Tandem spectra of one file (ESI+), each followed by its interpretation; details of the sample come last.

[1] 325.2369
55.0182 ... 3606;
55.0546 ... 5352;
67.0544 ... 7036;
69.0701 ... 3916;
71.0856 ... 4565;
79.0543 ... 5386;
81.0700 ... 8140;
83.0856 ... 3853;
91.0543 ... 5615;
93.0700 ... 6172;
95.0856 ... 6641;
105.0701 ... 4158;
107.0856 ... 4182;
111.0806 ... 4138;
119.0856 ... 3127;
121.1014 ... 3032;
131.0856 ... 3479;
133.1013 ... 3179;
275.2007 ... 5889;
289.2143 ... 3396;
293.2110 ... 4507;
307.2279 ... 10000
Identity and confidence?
Composition C19H33O4+; not identified further. (p = 1.00). Elutes at 177 s.
Peaks:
- 307.2279: C19H31O3+ (loss of H2O)
- 293.2110: C18H29O3+ (loss of CH4O)
- 275.2007: C18H27O2+ (loss of CH6O2)
- 133.1013: C10H13+
- 131.0856: C10H11+
- 121.1014: C9H13+
- 119.0856: C9H11+
- 111.0806: C7H11O+
- 107.0856: C8H11+
- 105.0701: C8H9+
- 95.0856: C7H11+
- 93.0700: C7H9+
- 91.0543: C7H7+
- 83.0856: C6H11+
- 81.0700: C6H9+
- 79.0543: C6H7+
- 71.0856: C5H11+
- 69.0701: C5H9+
- 67.0544: C5H7+
- 55.0546: C4H7+
- 55.0182: C3H3O+

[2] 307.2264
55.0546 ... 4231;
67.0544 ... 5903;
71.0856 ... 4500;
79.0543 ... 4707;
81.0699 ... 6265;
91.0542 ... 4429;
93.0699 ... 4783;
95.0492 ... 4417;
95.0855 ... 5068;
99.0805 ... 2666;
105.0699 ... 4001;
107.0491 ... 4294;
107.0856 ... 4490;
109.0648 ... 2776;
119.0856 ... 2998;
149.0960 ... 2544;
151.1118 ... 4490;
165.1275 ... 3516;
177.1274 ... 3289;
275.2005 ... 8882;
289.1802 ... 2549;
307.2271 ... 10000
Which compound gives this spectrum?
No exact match. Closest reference: FA 18:3;O2 ([M+H-H2O]+ 293.2111), shifted by +14.0157 (+CH2). Ion formula C19H31O3+. Most simply one more CH2 (methylated form or homolog), position undetermined. The scaffold is a hypothesis. Co-elutes with scan 1, which gives this ion as a fragment: possibly formed in the source. Elutes at 175 s.
Peaks:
- 307.2271: precursor
- 275.2005: C18H27O2+ (loss of CH4O)
- 177.1274: C12H17O+
- 165.1275: C11H17O+
- 151.1118: C10H15O+
- 149.0960: C10H13O+
- 119.0856: C9H11+
- 109.0648: C7H9O+
- 107.0856: C8H11+
- 107.0491: C7H7O+
- 105.0699: C8H9+
- 99.0805: C6H11O+
- 95.0855: C7H11+
- 95.0492: C6H7O+
- 93.0699: C7H9+
- 91.0542: C7H7+
- 81.0699: C6H9+
- 79.0543: C6H7+
- 71.0856: C5H11+
- 67.0544: C5H7+
- 55.0546: C4H7+

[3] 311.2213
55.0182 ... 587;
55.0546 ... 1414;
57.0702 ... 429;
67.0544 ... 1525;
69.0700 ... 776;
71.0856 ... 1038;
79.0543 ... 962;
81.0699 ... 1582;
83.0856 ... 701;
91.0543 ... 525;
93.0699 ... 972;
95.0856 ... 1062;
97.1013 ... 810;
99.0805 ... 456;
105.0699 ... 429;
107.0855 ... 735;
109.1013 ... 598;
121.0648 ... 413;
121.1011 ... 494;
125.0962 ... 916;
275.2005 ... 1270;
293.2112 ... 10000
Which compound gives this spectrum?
Composition C18H31O4+; not identified further. (p = 1.00). Elutes at 176 s.
Peaks:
- 293.2112: C18H29O3+ (loss of H2O)
- 275.2005: C18H27O2+ (loss of 2 H2O)
- 125.0962: C8H13O+
- 121.1011: C9H13+
- 121.0648: C8H9O+
- 109.1013: C8H13+
- 107.0855: C8H11+
- 105.0699: C8H9+
- 99.0805: C6H11O+
- 97.1013: C7H13+
- 95.0856: C7H11+
- 93.0699: C7H9+
- 91.0543: C7H7+
- 83.0856: C6H11+
- 81.0699: C6H9+
- 79.0543: C6H7+
- 71.0856: C5H11+
- 69.0700: C5H9+
- 67.0544: C5H7+
- 57.0702: C4H9+
- 55.0546: C4H7+
- 55.0182: C3H3O+

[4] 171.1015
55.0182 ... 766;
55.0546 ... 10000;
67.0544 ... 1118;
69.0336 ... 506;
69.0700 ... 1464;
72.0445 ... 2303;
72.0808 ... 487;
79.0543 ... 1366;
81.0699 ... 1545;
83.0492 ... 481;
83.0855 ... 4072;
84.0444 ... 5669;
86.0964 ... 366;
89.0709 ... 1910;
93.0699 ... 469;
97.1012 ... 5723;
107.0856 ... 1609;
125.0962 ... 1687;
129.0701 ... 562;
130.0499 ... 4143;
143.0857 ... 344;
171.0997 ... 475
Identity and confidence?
Composition C9H15O3+; not identified further. (p = 0.99). Elutes at 171 s.
Peaks:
- 171.0997: precursor
- 125.0962: C8H13O+ (loss of CH2O2)
- 107.0856: C8H11+ (loss of CH2O2 + H2O)
- 97.1012: C7H13+ (loss of C2H2O3)
- 93.0699: C7H9+ (loss of C2H6O3)
- 83.0855: C6H11+ (loss of C3H4O3)
- 83.0492: C5H7O+ (loss of C4H8O2)
- 81.0699: C6H9+ (loss of C3H6O3)
- 79.0543: C6H7+ (loss of C3H8O3)
- 69.0700: C5H9+
- 69.0336: C4H5O+
- 67.0544: C5H7+
- 55.0546: C4H7+
- 55.0182: C3H3O+

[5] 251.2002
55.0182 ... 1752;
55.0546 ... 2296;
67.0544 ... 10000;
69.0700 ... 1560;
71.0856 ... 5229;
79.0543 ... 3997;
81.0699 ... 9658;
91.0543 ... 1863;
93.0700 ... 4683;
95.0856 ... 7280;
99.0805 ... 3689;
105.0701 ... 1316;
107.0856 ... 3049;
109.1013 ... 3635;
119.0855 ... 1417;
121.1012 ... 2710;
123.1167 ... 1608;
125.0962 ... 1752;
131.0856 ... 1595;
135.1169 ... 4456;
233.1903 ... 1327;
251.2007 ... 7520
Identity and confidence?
Composition C16H27O2+; not identified further. (p = 1.00). Elutes at 176 s.
Peaks:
- 251.2007: precursor
- 233.1903: C16H25O+ (loss of H2O)
- 135.1169: C10H15+
- 131.0856: C10H11+
- 125.0962: C8H13O+
- 123.1167: C9H15+
- 121.1012: C9H13+
- 119.0855: C9H11+
- 109.1013: C8H13+
- 107.0856: C8H11+
- 105.0701: C8H9+
- 99.0805: C6H11O+
- 95.0856: C7H11+
- 93.0700: C7H9+
- 91.0543: C7H7+
- 81.0699: C6H9+
- 79.0543: C6H7+
- 71.0856: C5H11+
- 69.0700: C5H9+
- 67.0544: C5H7+
- 55.0546: C4H7+
- 55.0182: C3H3O+

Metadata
Organism: Mus musculus
Instrument: Q Exactive
Health: healthy
Time: 89 days post infection
Material: small intestine tissue
Setting: ileum
Distance from anus: 10 cm
Method: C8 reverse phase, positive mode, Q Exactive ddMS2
Treatment: uninfected control
Study: Mice GIMap Small-Intestine Positive
